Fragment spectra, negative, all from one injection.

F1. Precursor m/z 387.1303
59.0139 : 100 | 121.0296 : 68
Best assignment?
Ion formula C17H23O10-; adduct and structure open. Collision energy 27.5.
Peaks: m/z 121.0296 C7H5O2-; m/z 59.0139 C2H3O2-

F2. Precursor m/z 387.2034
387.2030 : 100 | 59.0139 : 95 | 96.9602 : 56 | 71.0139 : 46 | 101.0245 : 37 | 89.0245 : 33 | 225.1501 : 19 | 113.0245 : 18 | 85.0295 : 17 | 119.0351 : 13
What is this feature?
C19H31O8-; most likely C19H32O8 as [M-H]-. No structure assigned. Collision energy 27.5.
Peaks: m/z 387.2030 precursor; m/z 225.1501 C13H21O3-; m/z 119.0351 C4H7O4-; m/z 113.0245 C5H5O3-; m/z 101.0245 C4H5O3-; m/z 89.0245 C3H5O3-; m/z 85.0295 C4H5O2-; m/z 71.0139 C3H3O2-; m/z 59.0139 C2H3O2-

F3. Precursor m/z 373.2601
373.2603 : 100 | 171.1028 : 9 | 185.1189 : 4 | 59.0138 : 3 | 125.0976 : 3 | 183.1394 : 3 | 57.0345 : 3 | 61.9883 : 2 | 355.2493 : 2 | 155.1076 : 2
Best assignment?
Ion formula C20H37O6-; adduct and structure open. Collision energy 27.5.
Peaks: m/z 373.2603 precursor; m/z 355.2493 C20H35O5- (H2O lost); m/z 185.1189 C10H17O3-; m/z 183.1394 C11H19O2-; m/z 171.1028 C9H15O3-; m/z 155.1076 C9H15O2-; m/z 125.0976 C8H13O-; m/z 59.0138 C2H3O2-; m/z 57.0345 C3H5O-

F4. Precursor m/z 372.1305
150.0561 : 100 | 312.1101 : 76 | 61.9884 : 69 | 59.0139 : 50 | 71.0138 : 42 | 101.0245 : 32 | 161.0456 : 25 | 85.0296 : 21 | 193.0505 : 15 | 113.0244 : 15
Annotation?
Ion formula C16H22NO9-; adduct and structure open. Collision energy 27.5.
Peaks: m/z 312.1101 C14H18NO7- (C2H4O2 lost); m/z 193.0505 C10H9O4-; m/z 161.0456 C6H9O5-; m/z 150.0561 C8H8NO2-; m/z 113.0244 C5H5O3-; m/z 101.0245 C4H5O3-; m/z 85.0296 C4H5O2-; m/z 71.0138 C3H3O2-; m/z 59.0139 C2H3O2-

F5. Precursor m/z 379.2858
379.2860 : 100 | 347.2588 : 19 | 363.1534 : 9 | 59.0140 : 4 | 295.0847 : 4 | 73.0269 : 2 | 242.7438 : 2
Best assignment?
C23H39O4-; most likely C23H40O4 as [M-H]-. No structure assigned. Collision energy 27.5.
Peaks: m/z 379.2860 precursor; m/z 347.2588 C22H35O3- (CH4O lost); m/z 59.0140 C2H3O2-
Candidates for C23H40O4 [M-H]-, with the chance of each: CCCCCCCCCCCCCCCCC1(O)C=CC(=O)C1C(=O)OC (16%); CCCCCC1(O)C(C)=C(C)C(=O)C1CCCCCCCCCC(=O)OC (3%); other (81%)

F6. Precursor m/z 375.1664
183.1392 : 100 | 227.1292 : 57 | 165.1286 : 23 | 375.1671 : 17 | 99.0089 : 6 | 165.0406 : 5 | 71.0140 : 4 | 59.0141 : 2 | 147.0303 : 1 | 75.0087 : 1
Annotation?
Ion formula C17H27O9-; adduct and structure open. Collision energy 27.5.
Peaks: m/z 375.1671 precursor; m/z 227.1292 C12H19O4-; m/z 183.1392 C11H19O2-; m/z 165.1286 C11H17O-; m/z 165.0406 C5H9O6-; m/z 99.0089 C4H3O3-

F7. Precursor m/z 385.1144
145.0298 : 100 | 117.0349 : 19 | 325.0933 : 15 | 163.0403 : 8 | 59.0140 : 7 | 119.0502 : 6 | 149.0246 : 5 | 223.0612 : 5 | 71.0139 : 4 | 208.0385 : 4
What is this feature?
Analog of Regaloside I (CC(=O)OCC(COC1OC(CO)C(O)C(O)C1O)OC(=O)C=Cc1ccc(O)cc1); mass difference -56.0262, -C3H4O. 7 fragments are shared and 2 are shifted. Ion C17H21O10-, neutral C17H22O10. The link is tentative. Collision energy 27.5.
Peaks: m/z 325.0933 C15H17O8- (C2H4O2 lost); m/z 223.0612 C11H11O5-; m/z 163.0403 C9H7O3-; m/z 145.0298 C9H5O2-; m/z 119.0502 C8H7O-; m/z 117.0349 C8H5O-; m/z 71.0139 C3H3O2-; m/z 59.0140 C2H3O2-

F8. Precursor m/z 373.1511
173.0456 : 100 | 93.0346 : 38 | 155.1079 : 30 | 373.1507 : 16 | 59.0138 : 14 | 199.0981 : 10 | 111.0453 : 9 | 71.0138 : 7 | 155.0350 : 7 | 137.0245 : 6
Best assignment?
C17H25O9-; most likely C17H26O9 as [M-H]-. No structure assigned. Likely class: Organooxygen compounds. Collision energy 27.5.
Peaks: m/z 373.1507 precursor; m/z 199.0981 C10H15O4-; m/z 173.0456 C7H9O5-; m/z 155.1079 C9H15O2-; m/z 155.0350 C7H7O4-; m/z 137.0245 C7H5O3-; m/z 111.0453 C6H7O2-; m/z 93.0346 C6H5O-; m/z 71.0138 C3H3O2-; m/z 59.0138 C2H3O2-

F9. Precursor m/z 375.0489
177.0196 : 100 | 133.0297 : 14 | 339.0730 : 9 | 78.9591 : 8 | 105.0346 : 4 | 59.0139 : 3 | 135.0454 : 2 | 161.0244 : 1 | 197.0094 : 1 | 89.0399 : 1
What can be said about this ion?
C15H16ClO9-; most likely C15H16O9 as [M+Cl]-. No structure assigned. Collision energy 27.5.
Peaks: m/z 339.0730 C15H15O9- (HCl lost); m/z 177.0196 C9H5O4-; m/z 133.0297 C8H5O2-; m/z 105.0346 C7H5O-; m/z 78.9591 CClO2-
Candidates for C15H16O9 [M+Cl]-, with the chance of each: Esculin, O=c1ccc2cc(OC3OC(CO)C(O)C(O)C3O)c(O)cc2o1 (22%); O=c1ccc2cc(OC3OC(CO)C(O)C(O)C3O)cc(O)c2o1 (16%); Cichoriin, O=c1ccc2cc(O)c(OC3OC(CO)C(O)C(O)C3O)cc2o1 (7%); O=c1cc(OC2OC(CO)C(O)C(O)C2O)c2cccc(O)c2o1 (5%); O=c1ccc2c(O)cc(OC3OC(CO)C(O)C(O)C3O)cc2o1 (4%); other (46%)

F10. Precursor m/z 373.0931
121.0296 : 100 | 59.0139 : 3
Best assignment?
Ion formula C19H17O8-; adduct and structure open. Collision energy 27.5.
Peaks: m/z 121.0296 C7H5O2-

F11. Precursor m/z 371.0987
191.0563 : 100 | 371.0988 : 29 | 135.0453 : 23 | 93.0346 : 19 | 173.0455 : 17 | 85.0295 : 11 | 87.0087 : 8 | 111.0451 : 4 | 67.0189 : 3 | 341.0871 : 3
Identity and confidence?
C16H19O10-; most likely C16H20O10 as [M-H]-. No structure assigned. Likely class: Organooxygen compounds. Collision energy 27.5.
Peaks: m/z 371.0988 precursor; m/z 191.0563 C7H11O6-; m/z 173.0455 C7H9O5-; m/z 135.0453 C8H7O2-; m/z 93.0346 C6H5O-; m/z 87.0087 C3H3O3-; m/z 85.0295 C4H5O2-
Candidates for C16H20O10 [M-H]-, with the chance of each: O=C(CC(O)c1ccc(O)c(O)c1)OC1CC(O)(C(=O)O)CC(O)C1O (25%); O=C(O)C(Cc1ccc(O)c(O)c1)OC1CC(O)(C(=O)O)CC(O)C1O (3%); other (72%)

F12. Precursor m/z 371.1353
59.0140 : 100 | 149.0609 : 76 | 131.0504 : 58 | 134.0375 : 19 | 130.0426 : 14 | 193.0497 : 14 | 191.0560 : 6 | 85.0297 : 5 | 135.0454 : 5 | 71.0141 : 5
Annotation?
Ion formula C17H23O9-; adduct and structure open. Collision energy 27.5.
Peaks: m/z 191.0560 C7H11O6-; m/z 149.0609 C9H9O2-; m/z 135.0454 C8H7O2-; m/z 134.0375 C8H6O2-•; m/z 131.0504 C9H7O-; m/z 130.0426 C9H6O-•; m/z 85.0297 C4H5O2-; m/z 71.0141 C3H3O2-; m/z 59.0140 C2H3O2-
Candidates for C15H20O7 [M+CH3COO]-, with the chance of each: OCC=Cc1ccc(OC2OC(CO)C(O)C(O)C2O)cc1 (25%); other (75%)

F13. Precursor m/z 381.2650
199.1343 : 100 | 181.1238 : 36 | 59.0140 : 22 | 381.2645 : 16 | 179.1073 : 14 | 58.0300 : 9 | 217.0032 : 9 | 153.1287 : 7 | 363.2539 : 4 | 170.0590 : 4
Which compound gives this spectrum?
Ion formula C22H37O5-; adduct and structure open. Collision energy 27.5.
Peaks: m/z 381.2645 precursor; m/z 363.2539 C22H35O4- (H2O lost); m/z 199.1343 C11H19O3-; m/z 181.1238 C11H17O2-; m/z 179.1073 C11H15O2-; m/z 153.1287 C10H17O-; m/z 59.0140 C2H3O2-

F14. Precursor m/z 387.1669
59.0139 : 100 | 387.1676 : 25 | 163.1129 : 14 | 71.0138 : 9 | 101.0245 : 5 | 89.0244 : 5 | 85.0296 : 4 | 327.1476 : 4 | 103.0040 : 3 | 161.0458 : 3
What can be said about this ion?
C18H27O9-; most likely C18H28O9 as [M-H]-. No structure assigned. Likely class: Fatty Acyls. Collision energy 27.5.
Peaks: m/z 387.1676 precursor; m/z 163.1129 C11H15O-; m/z 101.0245 C4H5O3-; m/z 89.0244 C3H5O3-; m/z 85.0296 C4H5O2-; m/z 71.0138 C3H3O2-; m/z 59.0139 C2H3O2-
Candidates for C18H28O9 [M-H]-, with the chance of each: 12:4+3O fatty acyl hexoside, O=C(O)CC1CCC(=O)C1CC=CCCOC1OC(CO)C(O)C(O)C1O (30%); CC=CC(CC1C(=O)CCC1CC(=O)O)OC1OC(CO)C(O)C(O)C1O (7%); beta-Glucopyranosyl-11-hydroxyjasmonic acid, CC(C=CCC1C(=O)CCC1CC(=O)O)OC1OC(CO)C(O)C(O)C1O (5%); O=C(O)CC1CCC(=O)C1CC=CCCOC1C(CO)OC(O)C(O)C1O (4%); CCC=CCC1C(=O)CC(OC2OC(CO)C(O)C(O)C2O)C1CC(=O)O (4%); other (50%)

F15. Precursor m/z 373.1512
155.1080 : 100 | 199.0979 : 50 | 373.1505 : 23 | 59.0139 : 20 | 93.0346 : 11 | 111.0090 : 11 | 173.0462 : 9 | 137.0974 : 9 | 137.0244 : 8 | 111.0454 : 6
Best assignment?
C17H25O9-; most likely C17H26O9 as [M-H]-. No structure assigned. Likely class: Organooxygen compounds. Collision energy 27.5.
Peaks: m/z 373.1505 precursor; m/z 199.0979 C10H15O4-; m/z 173.0462 C7H9O5-; m/z 155.1080 C9H15O2-; m/z 137.0974 C9H13O-; m/z 137.0244 C7H5O3-; m/z 111.0454 C6H7O2-; m/z 111.0090 C5H3O3-; m/z 93.0346 C6H5O-; m/z 59.0139 C2H3O2-

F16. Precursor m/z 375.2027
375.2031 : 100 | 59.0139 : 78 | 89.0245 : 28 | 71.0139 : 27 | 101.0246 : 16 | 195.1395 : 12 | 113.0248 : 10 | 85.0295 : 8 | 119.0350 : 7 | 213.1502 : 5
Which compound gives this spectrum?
C18H31O8-; most likely C18H32O8 as [M-H]-. No structure assigned. Collision energy 27.5.
Peaks: m/z 375.2031 precursor; m/z 213.1502 C12H21O3-; m/z 195.1395 C12H19O2-; m/z 119.0350 C4H7O4-; m/z 113.0248 C5H5O3-; m/z 101.0246 C4H5O3-; m/z 89.0245 C3H5O3-; m/z 85.0295 C4H5O2-; m/z 71.0139 C3H3O2-; m/z 59.0139 C2H3O2-
Candidates for C18H32O8 [M-H]-, with the chance of each: O=C(O)CCCCCCCC=CCCOC1OC(CO)C(O)C(O)C1O (25%); other (75%)

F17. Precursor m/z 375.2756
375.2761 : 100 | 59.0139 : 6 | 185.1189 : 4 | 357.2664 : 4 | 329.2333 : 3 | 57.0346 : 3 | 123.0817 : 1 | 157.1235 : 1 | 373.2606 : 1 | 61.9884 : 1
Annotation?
Ion formula C20H39O6-; adduct and structure open. Collision energy 27.5.
Peaks: m/z 375.2761 precursor; m/z 357.2664 C20H37O5- (H2O lost); m/z 329.2333 C18H33O5- (C2H6O lost); m/z 185.1189 C10H17O3-; m/z 157.1235 C9H17O2-; m/z 123.0817 C8H11O-; m/z 59.0139 C2H3O2-; m/z 57.0346 C3H5O-

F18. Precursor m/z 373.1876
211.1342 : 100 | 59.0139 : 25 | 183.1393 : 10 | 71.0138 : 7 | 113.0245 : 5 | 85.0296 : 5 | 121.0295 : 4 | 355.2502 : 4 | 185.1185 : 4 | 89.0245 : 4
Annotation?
C18H29O8-; most likely C18H30O8 as [M-H]-. No structure assigned. Collision energy 27.5.
Peaks: m/z 211.1342 C12H19O3-; m/z 183.1393 C11H19O2-; m/z 121.0295 C7H5O2-; m/z 113.0245 C5H5O3-; m/z 85.0296 C4H5O2-; m/z 71.0138 C3H3O2-; m/z 59.0139 C2H3O2-

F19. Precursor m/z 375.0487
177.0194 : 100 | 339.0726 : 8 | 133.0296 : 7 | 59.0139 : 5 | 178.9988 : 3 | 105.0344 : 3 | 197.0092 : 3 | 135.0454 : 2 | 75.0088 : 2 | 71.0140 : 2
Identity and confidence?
C15H16ClO9-; most likely C15H16O9 as [M+Cl]-. No structure assigned. Collision energy 27.5.
Peaks: m/z 339.0726 C15H15O9- (HCl lost); m/z 177.0194 C9H5O4-; m/z 133.0296 C8H5O2-; m/z 59.0139 C2H3O2-
Candidates for C15H16O9 [M+Cl]-, with the chance of each: Esculin, O=c1ccc2cc(OC3OC(CO)C(O)C(O)C3O)c(O)cc2o1 (22%); O=c1ccc2cc(OC3OC(CO)C(O)C(O)C3O)cc(O)c2o1 (16%); Cichoriin, O=c1ccc2cc(O)c(OC3OC(CO)C(O)C(O)C3O)cc2o1 (7%); O=c1cc(OC2OC(CO)C(O)C(O)C2O)c2cccc(O)c2o1 (5%); O=c1ccc2c(O)cc(OC3OC(CO)C(O)C(O)C3O)cc2o1 (4%); other (46%)

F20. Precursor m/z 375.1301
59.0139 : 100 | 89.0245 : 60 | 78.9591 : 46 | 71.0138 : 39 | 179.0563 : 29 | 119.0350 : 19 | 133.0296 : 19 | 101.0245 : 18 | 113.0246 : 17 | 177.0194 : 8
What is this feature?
Ion formula C16H23O10-; adduct and structure open. Collision energy 27.5.
Peaks: m/z 179.0563 C6H11O6-; m/z 177.0194 C9H5O4-; m/z 133.0296 C8H5O2-; m/z 119.0350 C4H7O4-; m/z 113.0246 C5H5O3-; m/z 101.0245 C4H5O3-; m/z 89.0245 C3H5O3-; m/z 71.0138 C3H3O2-; m/z 59.0139 C2H3O2-

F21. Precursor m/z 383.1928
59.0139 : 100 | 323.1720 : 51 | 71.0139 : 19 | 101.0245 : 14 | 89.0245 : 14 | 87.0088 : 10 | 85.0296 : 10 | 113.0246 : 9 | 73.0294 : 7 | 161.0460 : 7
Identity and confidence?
Ion formula C16H31O10-; adduct and structure open. Likely class: Fatty Acyls. Collision energy 27.5.
Peaks: m/z 323.1720 C14H27O8- (C2H4O2 lost); m/z 161.0460 C6H9O5-; m/z 113.0246 C5H5O3-; m/z 101.0245 C4H5O3-; m/z 89.0245 C3H5O3-; m/z 87.0088 C3H3O3-; m/z 85.0296 C4H5O2-; m/z 73.0294 C3H5O2-; m/z 71.0139 C3H3O2-; m/z 59.0139 C2H3O2-

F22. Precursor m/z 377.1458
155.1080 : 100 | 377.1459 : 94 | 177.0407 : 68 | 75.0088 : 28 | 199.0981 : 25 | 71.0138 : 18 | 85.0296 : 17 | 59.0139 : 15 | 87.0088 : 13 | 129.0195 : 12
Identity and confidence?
Ion formula C16H25O10-; adduct and structure open. Collision energy 27.5.
Peaks: m/z 377.1459 precursor; m/z 199.0981 C10H15O4-; m/z 177.0407 C6H9O6-; m/z 155.1080 C9H15O2-; m/z 129.0195 C5H5O4-; m/z 87.0088 C3H3O3-; m/z 85.0296 C4H5O2-; m/z 75.0088 C2H3O3-; m/z 71.0138 C3H3O2-; m/z 59.0139 C2H3O2-

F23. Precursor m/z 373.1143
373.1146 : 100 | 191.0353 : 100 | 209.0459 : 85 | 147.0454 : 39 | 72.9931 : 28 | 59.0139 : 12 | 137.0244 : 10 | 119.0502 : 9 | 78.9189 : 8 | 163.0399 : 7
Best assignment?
C16H21O10-; most likely C16H22O10 as [M-H]-. No structure assigned. Collision energy 27.5.
Peaks: m/z 373.1146 precursor; m/z 209.0459 C10H9O5-; m/z 191.0353 C10H7O4-; m/z 163.0399 C9H7O3-; m/z 147.0454 C9H7O2-; m/z 137.0244 C7H5O3-; m/z 119.0502 C8H7O-; m/z 72.9931 C2HO3-; m/z 59.0139 C2H3O2-

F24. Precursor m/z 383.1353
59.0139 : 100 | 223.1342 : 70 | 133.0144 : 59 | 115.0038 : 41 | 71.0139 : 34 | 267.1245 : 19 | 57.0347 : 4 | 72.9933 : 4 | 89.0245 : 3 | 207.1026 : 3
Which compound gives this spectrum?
C18H23O9-; most likely C18H24O9 as [M-H]-. No structure assigned. Collision energy 27.5.
Peaks: m/z 267.1245 C14H19O5-; m/z 223.1342 C13H19O3-; m/z 133.0144 C4H5O5-; m/z 115.0038 C4H3O4-; m/z 71.0139 C3H3O2-; m/z 59.0139 C2H3O2-; m/z 57.0347 C3H5O-

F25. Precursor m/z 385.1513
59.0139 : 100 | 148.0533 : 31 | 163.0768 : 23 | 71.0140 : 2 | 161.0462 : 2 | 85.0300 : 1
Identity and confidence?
Ion formula C18H25O9-; adduct and structure open. Collision energy 27.5.
Peaks: m/z 163.0768 C10H11O2-; m/z 148.0533 C9H8O2-•; m/z 59.0139 C2H3O2-
Candidates for C16H22O7 [M+CH3COO]-, with the chance of each: Eugenyl glucoside, C=CCc1ccc(OC2OC(CO)C(O)C(O)C2O)c(OC)c1 (18%); other (82%)

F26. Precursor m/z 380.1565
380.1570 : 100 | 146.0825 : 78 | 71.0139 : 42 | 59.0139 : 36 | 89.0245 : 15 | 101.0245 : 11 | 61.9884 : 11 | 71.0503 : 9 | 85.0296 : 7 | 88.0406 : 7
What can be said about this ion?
Ion formula C15H26NO10-; adduct and structure open. Likely class: Fatty Acyls. Collision energy 27.5.
Peaks: m/z 380.1570 precursor; m/z 146.0825 C6H12NO3-; m/z 101.0245 C4H5O3-; m/z 89.0245 C3H5O3-; m/z 88.0406 C3H6NO2-; m/z 85.0296 C4H5O2-; m/z 71.0503 C4H7O-; m/z 71.0139 C3H3O2-; m/z 59.0139 C2H3O2-

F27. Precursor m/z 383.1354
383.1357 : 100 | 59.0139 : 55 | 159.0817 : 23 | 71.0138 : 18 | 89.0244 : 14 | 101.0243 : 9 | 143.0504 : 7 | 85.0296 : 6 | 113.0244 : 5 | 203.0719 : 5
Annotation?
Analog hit: 12:4+3O fatty acyl hexoside | O=C(O)CC1CCC(=O)C1CC=CCCOC1OC(CO)C(O)C(O)C1O | [M-H]- | delta -4.0313 | -H4. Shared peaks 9, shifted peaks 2. Ion C18H23O9-, neutral C18H24O9. Likely change: four fewer hydrogens (two more double bonds or rings). Treat the relationship as a lead only. Collision energy 27.5.
Peaks: m/z 383.1357 precursor; m/z 203.0719 C12H11O3-; m/z 159.0817 C11H11O-; m/z 113.0244 C5H5O3-; m/z 101.0243 C4H5O3-; m/z 89.0244 C3H5O3-; m/z 85.0296 C4H5O2-; m/z 71.0138 C3H3O2-; m/z 59.0139 C2H3O2-

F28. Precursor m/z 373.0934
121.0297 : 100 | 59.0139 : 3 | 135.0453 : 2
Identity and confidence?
Ion formula C19H17O8-; adduct and structure open. Collision energy 27.5.
Peaks: m/z 121.0297 C7H5O2-

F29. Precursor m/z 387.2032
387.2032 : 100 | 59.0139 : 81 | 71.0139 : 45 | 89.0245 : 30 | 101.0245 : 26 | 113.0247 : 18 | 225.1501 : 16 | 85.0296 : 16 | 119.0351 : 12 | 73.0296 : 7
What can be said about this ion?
C19H31O8-; most likely C19H32O8 as [M-H]-. No structure assigned. Collision energy 27.5.
Peaks: m/z 387.2032 precursor; m/z 225.1501 C13H21O3-; m/z 119.0351 C4H7O4-; m/z 113.0247 C5H5O3-; m/z 101.0245 C4H5O3-; m/z 89.0245 C3H5O3-; m/z 85.0296 C4H5O2-; m/z 73.0296 C3H5O2-; m/z 71.0139 C3H3O2-; m/z 59.0139 C2H3O2-

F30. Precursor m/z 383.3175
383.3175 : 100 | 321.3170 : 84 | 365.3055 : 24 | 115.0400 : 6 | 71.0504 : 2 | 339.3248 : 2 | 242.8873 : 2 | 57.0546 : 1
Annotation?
C23H43O4-; most likely C23H44O4 as [M-H]-. No structure assigned. Likely class: Fatty Acyls. Collision energy 27.5.
Peaks: m/z 383.3175 precursor; m/z 365.3055 C23H41O3- (H2O lost); m/z 321.3170 C22H41O- (CH2O3 lost); m/z 115.0400 C5H7O3-

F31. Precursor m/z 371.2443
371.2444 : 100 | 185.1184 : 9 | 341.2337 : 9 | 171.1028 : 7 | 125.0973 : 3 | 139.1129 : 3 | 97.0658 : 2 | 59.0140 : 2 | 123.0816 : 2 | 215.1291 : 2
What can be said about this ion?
Ion formula C20H35O6-; adduct and structure open. Collision energy 27.5.
Peaks: m/z 371.2444 precursor; m/z 341.2337 C19H33O5- (CH2O lost); m/z 215.1291 C11H19O4-; m/z 185.1184 C10H17O3-; m/z 171.1028 C9H15O3-; m/z 139.1129 C9H15O-; m/z 125.0973 C8H13O-; m/z 123.0816 C8H11O-; m/z 97.0658 C6H9O-; m/z 59.0140 C2H3O2-

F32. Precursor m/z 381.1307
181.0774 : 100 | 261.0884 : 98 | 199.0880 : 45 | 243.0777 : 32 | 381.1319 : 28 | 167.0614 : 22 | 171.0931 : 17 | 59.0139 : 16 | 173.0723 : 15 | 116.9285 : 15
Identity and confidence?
C17H21N2O8-; most likely C17H22N2O8 as [M-H]-. No structure assigned. Collision energy 27.5.
Peaks: m/z 381.1319 precursor; m/z 261.0884 C13H13N2O4-; m/z 243.0777 C13H11N2O3-; m/z 199.0880 C12H11N2O-; m/z 181.0774 C12H9N2-; m/z 173.0723 C10H9N2O-; m/z 171.0931 C11H11N2-; m/z 167.0614 C11H7N2-; m/z 59.0139 C2H3O2-
Candidates for C17H22N2O8 [M-H]-, with the chance of each: NC(Cc1c(C2(O)OC(CO)C(O)C(O)C2O)[nH]c2ccccc12)C(=O)O (16%); other (84%)

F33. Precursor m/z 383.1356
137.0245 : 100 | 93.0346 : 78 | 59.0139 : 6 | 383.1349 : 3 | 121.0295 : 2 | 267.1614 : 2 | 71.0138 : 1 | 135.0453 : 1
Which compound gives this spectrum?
C18H23O9-; most likely C18H24O9 as [M-H]-. No structure assigned. Collision energy 27.5.
Peaks: m/z 383.1349 precursor; m/z 137.0245 C7H5O3-; m/z 93.0346 C6H5O-; m/z 59.0139 C2H3O2-
Candidates for C18H24O9 [M-H]-, with the chance of each: CC(=CCOC(=O)c1ccccc1O)COC1OC(CO)C(O)C(O)C1O (9%); CC(=CCOC1OC(CO)C(O)C(O)C1O)COC(=O)c1ccc(O)cc1 (6%); other (85%)

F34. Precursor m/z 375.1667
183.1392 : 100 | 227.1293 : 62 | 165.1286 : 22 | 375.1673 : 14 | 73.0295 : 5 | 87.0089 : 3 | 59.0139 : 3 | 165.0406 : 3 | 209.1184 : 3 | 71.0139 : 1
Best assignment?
C17H27O9-; most likely C17H28O9 as [M-H]-. No structure assigned. Collision energy 27.5.
Peaks: m/z 375.1673 precursor; m/z 227.1293 C12H19O4-; m/z 183.1392 C11H19O2-; m/z 165.1286 C11H17O-; m/z 73.0295 C3H5O2-

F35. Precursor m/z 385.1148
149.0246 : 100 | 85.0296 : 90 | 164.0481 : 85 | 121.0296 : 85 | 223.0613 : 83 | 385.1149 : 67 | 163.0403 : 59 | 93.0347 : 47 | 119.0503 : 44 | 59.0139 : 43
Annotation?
C17H21O10-; most likely C17H22O10 as [M-H]-. No structure assigned. Collision energy 27.5.
Peaks: m/z 385.1149 precursor; m/z 223.0613 C11H11O5-; m/z 164.0481 C9H8O3-•; m/z 163.0403 C9H7O3-; m/z 149.0246 C8H5O3-; m/z 121.0296 C7H5O2-; m/z 119.0503 C8H7O-; m/z 93.0347 C6H5O-; m/z 85.0296 C4H5O2-; m/z 59.0139 C2H3O2-

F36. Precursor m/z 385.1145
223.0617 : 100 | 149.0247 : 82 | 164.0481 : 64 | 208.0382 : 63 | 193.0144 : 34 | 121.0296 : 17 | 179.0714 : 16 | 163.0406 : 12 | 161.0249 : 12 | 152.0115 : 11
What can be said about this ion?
C17H21O10-; most likely C17H22O10 as [M-H]-. No structure assigned. Collision energy 27.5.
Peaks: m/z 223.0617 C11H11O5-; m/z 208.0382 C10H8O5-•; m/z 193.0144 C9H5O5-; m/z 179.0714 C10H11O3-; m/z 164.0481 C9H8O3-•; m/z 163.0406 C9H7O3-; m/z 161.0249 C9H5O3-; m/z 152.0115 C7H4O4-•; m/z 149.0247 C8H5O3-; m/z 121.0296 C7H5O2-
Candidates for C17H22O10 [M-H]-, with the chance of each: Sinapic acid O-glucoside, COc1cc(C=CC(=O)O)cc(OC)c1OC1OC(CO)C(O)C(O)C1O (49%); Sinapoylhexoside, COc1cc(C=CC(=O)OC2OC(CO)C(O)C(O)C2O)cc(OC)c1O (16%); other (35%)

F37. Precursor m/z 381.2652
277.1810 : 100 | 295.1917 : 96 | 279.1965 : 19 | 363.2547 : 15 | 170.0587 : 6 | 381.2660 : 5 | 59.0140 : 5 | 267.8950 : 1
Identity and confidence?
C22H37O5-; most likely C22H38O5 as [M-H]-. No structure assigned. Likely class: Fatty Acyls. Collision energy 27.5.
Peaks: m/z 381.2660 precursor; m/z 363.2547 C22H35O4- (H2O lost); m/z 295.1917 C17H27O4- (C5H10O lost); m/z 279.1965 C17H27O3-; m/z 277.1810 C17H25O3-; m/z 59.0140 C2H3O2-

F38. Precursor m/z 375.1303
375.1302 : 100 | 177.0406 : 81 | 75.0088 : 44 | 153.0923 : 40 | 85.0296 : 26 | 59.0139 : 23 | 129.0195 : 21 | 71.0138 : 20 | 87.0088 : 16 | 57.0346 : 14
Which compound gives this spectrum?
C16H23O10-; most likely C16H24O10 as [M-H]-. No structure assigned. Collision energy 27.5.
Peaks: m/z 375.1302 precursor; m/z 177.0406 C6H9O6-; m/z 153.0923 C9H13O2-; m/z 129.0195 C5H5O4-; m/z 87.0088 C3H3O3-; m/z 85.0296 C4H5O2-; m/z 75.0088 C2H3O3-; m/z 71.0138 C3H3O2-; m/z 59.0139 C2H3O2-; m/z 57.0346 C3H5O-

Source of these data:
Study organism: Prunus persica
Acquired on: Q Exactive
Title: Reference metabolome of Prunus persica, several tissues, redundant spectra removed
